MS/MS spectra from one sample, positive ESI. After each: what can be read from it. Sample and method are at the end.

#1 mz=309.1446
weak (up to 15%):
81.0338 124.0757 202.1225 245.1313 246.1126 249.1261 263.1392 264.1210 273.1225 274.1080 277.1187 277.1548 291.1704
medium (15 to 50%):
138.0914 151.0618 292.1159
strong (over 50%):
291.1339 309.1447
Ion formula C15H21N2O5+; adduct and structure open. Confidence 0.99. Elutes at 3.1 min.

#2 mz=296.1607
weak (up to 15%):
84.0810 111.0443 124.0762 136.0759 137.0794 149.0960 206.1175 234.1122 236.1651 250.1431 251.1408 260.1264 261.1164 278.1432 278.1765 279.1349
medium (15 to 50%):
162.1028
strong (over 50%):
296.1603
Best ion formula, uncertain: C14H22N3O4+. This ion alone may not settle the call. Confidence 0.78. Elutes at 3.1 min.

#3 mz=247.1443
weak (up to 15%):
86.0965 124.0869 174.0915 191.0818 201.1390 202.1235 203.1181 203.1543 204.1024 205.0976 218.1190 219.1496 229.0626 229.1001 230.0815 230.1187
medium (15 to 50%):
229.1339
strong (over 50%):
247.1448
Ion formula C14H19N2O2+; adduct and structure open. Confidence 0.99. Elutes at 3.1 min.

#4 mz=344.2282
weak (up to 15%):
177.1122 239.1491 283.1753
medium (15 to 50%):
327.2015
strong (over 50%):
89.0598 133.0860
C14H30O8, seen as [M+NH4]+; assigned to heptaethylene glycol, OCCOCCOCCOCCOCCOCCOCCO. Confidence 0.96. Elutes at 3.1 min.
Structure candidates for C14H30O8 [M+NH4]+, most likely first: 96% heptaethylene glycol, OCCOCCOCCOCCOCCOCCOCCO; 4% none of these

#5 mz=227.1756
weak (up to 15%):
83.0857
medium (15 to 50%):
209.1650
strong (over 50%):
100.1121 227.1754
Ion formula C12H23N2O2+; adduct and structure open. Confidence 1.00. Elutes at 3.1 min.

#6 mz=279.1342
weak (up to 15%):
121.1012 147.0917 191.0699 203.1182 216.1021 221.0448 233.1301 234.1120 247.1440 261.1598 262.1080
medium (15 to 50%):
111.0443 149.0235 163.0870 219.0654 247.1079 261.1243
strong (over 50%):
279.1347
Fragment formulas: 261.1243 C14H17N2O3+, 219.0654 C12H11O4+, 149.0235 C8H5O3+. Best ion formula, uncertain: C14H19N2O4+. Confidence 0.81. Elutes at 3.1 min.

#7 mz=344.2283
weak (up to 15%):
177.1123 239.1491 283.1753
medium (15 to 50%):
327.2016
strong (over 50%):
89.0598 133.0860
Assigned ions: 327.2016 C14H31O8+, 177.1123 C8H17O4+, 89.0598 C4H9O2+. C14H30O8, seen as [M+NH4]+; assigned to heptaethylene glycol, OCCOCCOCCOCCOCCOCCOCCO. Confidence 0.96. Elutes at 3.2 min.
Structure candidates for C14H30O8 [M+NH4]+, most likely first: 96% heptaethylene glycol, OCCOCCOCCOCCOCCOCCOCCO; 4% none of these

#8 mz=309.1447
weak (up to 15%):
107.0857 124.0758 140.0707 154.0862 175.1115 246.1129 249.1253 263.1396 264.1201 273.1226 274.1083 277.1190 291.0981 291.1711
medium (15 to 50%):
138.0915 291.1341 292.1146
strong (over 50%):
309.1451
Ion formula C15H21N2O5+; adduct and structure open. Confidence 0.99. Elutes at 3.2 min.

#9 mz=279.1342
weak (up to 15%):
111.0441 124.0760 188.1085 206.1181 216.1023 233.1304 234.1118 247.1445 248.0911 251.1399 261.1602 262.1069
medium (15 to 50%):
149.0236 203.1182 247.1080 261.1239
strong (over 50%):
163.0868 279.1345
Ion formula C14H19N2O4+; adduct and structure open. Confidence 0.91. Elutes at 3.2 min.

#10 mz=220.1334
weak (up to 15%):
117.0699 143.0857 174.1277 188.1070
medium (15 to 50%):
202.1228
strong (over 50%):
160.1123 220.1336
Ion formula C13H18NO2+; adduct and structure open. Confidence 0.99. Elutes at 3.2 min.
Structure candidates for C13H17NO2 [M+H]+, most likely first: 30% methyl (2S,5R)-5-benzylpyrrolidine-2-carboxylate, COC(=O)C1CCC(Cc2ccccc2)N1; 3% methyl 6-phenylpiperidine-2-carboxylate, COC(=O)C1CCCC(c2ccccc2)N1; 67% none of these

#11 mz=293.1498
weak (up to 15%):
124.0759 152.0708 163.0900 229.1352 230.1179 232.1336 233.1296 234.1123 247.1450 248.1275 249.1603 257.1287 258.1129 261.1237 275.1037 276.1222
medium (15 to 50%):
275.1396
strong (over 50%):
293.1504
Peaks explained: 275.1396 C15H19N2O3+, 233.1296 C13H17N2O2+. Ion formula C15H21N2O4+; adduct and structure open. Confidence 1.00. Elutes at 3.2 min.

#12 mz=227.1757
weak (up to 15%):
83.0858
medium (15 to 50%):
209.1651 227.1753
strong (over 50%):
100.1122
Ion formula C12H23N2O2+; adduct and structure open. Confidence 1.00. Elutes at 3.3 min.

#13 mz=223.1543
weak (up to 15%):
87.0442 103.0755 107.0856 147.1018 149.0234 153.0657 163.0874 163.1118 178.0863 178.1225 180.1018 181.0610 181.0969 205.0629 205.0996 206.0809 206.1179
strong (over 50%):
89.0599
Likely formula C10H22O5 ([M+H]+, ion C10H23O5+). Confidence 0.97. Elutes at 3.3 min.

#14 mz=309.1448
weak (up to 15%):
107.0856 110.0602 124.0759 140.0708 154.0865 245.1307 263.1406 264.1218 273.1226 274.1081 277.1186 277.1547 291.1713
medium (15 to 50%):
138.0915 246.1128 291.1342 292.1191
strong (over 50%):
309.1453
Peaks explained: 292.1191 C15H18NO5+, 291.1342 C15H19N2O4+, 246.1128 C14H16NO3+, 138.0915 C8H12NO+. Ion formula C15H21N2O5+; adduct and structure open. Confidence 0.99. Elutes at 3.3 min.

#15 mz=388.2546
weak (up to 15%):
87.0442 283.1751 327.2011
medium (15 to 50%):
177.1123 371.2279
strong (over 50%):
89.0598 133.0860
Main product ions: 371.2279 C16H35O9+, 177.1123 C8H17O4+, 89.0598 C4H9O2+. C16H34O9, seen as [M+NH4]+; assigned to Octaethylene glycol, OCCOCCOCCOCCOCCOCCOCCOCCO. Confidence 0.91. Elutes at 3.3 min.
Structure candidates for C16H34O9 [M+NH4]+, most likely first: 91% Octaethylene glycol, OCCOCCOCCOCCOCCOCCOCCOCCO; 9% none of these

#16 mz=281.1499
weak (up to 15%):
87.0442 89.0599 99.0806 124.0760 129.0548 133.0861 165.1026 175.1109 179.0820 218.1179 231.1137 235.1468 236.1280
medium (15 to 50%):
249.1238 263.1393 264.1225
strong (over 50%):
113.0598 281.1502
Ion formula C14H21N2O4+; adduct and structure open. Confidence 0.93. Elutes at 3.3 min.

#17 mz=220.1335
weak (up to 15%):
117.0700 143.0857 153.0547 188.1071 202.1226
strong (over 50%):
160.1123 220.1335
Ion formula C13H18NO2+; adduct and structure open. Confidence 0.99. Elutes at 3.3 min.
Structure candidates for C13H17NO2 [M+H]+, most likely first: 30% methyl (2S,5R)-5-benzylpyrrolidine-2-carboxylate, COC(=O)C1CCC(Cc2ccccc2)N1; 3% methyl 6-phenylpiperidine-2-carboxylate, COC(=O)C1CCCC(c2ccccc2)N1; 67% none of these

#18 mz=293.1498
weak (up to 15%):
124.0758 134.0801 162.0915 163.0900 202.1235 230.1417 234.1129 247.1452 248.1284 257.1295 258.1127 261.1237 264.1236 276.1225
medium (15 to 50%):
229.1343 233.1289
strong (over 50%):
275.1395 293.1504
Main product ions: 276.1225 C15H18NO4+, 275.1395 C15H19N2O3+, 261.1237 C14H17N2O3+, 248.1284 C14H18NO3+, 233.1289 C13H17N2O2+, 229.1343 C14H17N2O+. Ion formula C15H21N2O4+; adduct and structure open. Confidence 1.00. Elutes at 3.3 min.

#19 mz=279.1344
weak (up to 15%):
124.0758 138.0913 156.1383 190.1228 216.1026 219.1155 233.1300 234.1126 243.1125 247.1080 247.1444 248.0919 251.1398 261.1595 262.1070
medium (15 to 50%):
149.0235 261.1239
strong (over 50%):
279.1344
Fragment formulas: 262.1070 C14H16NO4+, 261.1239 C14H17N2O3+, 247.1080 C13H15N2O3+, 149.0235 C8H5O3+. Ion formula C14H19N2O4+; adduct and structure open. Confidence 0.91. Elutes at 3.3 min.

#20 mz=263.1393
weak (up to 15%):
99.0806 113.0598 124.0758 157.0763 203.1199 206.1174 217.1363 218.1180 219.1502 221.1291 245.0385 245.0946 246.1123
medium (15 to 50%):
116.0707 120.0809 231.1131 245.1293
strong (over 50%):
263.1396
Peaks explained: 245.1293 C14H17N2O2+, 231.1131 C13H15N2O2+. Ion formula C14H19N2O3+; adduct and structure open. Confidence 0.98. Elutes at 3.4 min.

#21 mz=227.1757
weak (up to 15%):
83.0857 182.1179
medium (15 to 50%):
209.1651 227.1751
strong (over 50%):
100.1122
Ion formula C12H23N2O2+; adduct and structure open. Confidence 1.00. Elutes at 3.4 min.

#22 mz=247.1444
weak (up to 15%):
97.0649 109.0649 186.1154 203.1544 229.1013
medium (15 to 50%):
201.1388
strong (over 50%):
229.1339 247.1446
Ion formula C14H19N2O2+; adduct and structure open. Confidence 1.00. Elutes at 3.4 min.

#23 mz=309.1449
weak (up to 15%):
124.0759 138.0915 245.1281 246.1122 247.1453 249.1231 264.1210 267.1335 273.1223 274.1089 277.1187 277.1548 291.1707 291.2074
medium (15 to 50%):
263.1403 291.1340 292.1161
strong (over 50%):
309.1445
Ion formula C15H21N2O5+; adduct and structure open. Confidence 0.99. Elutes at 3.4 min.

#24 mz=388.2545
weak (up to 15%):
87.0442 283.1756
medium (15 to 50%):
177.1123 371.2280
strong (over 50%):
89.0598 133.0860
C16H34O9, seen as [M+NH4]+; assigned to Octaethylene glycol, OCCOCCOCCOCCOCCOCCOCCOCCO. Confidence 0.91. Elutes at 3.4 min.
Structure candidates for C16H34O9 [M+NH4]+, most likely first: 91% Octaethylene glycol, OCCOCCOCCOCCOCCOCCOCCOCCO; 9% none of these

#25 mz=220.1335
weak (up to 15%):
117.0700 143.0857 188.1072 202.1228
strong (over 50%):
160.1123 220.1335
Main product ions: 160.1123 C11H14N+, 117.0700 C9H9+. Ion formula C13H18NO2+; adduct and structure open. Confidence 0.99. Elutes at 3.4 min.
Structure candidates for C13H17NO2 [M+H]+, most likely first: 30% methyl (2S,5R)-5-benzylpyrrolidine-2-carboxylate, COC(=O)C1CCC(Cc2ccccc2)N1; 3% methyl 6-phenylpiperidine-2-carboxylate, COC(=O)C1CCCC(c2ccccc2)N1; 67% none of these

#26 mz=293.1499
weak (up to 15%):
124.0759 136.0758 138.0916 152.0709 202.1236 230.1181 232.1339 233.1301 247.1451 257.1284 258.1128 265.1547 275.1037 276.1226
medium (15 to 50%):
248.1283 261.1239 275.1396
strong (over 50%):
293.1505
Likely formula C15H20N2O4 ([M+H]+, ion C15H21N2O4+). Confidence 0.73. Elutes at 3.4 min.
Structure candidates for C15H20N2O4 [M+H]+, most likely first: 6% Bripiodionen, CC(C)C1OC(=C2C(=O)C(CC(N)=O)N=C2O)C=CC1C; 5% Epiderstatin, CC1CC(C)C(O)=NC1=CC(=O)CC1CC(=O)N=C(O)C1; 89% none of these

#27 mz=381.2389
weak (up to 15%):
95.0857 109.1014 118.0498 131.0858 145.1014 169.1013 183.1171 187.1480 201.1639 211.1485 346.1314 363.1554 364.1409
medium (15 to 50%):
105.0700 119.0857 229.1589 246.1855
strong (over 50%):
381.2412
Unknown. Elutes at 3.4 min.

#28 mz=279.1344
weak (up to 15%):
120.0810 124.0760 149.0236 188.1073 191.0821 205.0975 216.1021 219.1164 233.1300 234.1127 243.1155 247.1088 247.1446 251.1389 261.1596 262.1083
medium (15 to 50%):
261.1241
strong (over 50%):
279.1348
Ion formula C14H19N2O4+; adduct and structure open. Confidence 0.91. Elutes at 3.5 min.

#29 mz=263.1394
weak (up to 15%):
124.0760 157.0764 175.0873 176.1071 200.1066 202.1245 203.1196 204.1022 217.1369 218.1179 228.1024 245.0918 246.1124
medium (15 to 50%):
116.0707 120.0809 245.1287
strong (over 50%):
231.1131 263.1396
Ion formula C14H19N2O3+; adduct and structure open. Confidence 0.99. Elutes at 3.5 min.

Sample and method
Source given for the study: Ocean Environmental Samples
Acquired on: Q Exactive
This injection: method: Q Exactive
Data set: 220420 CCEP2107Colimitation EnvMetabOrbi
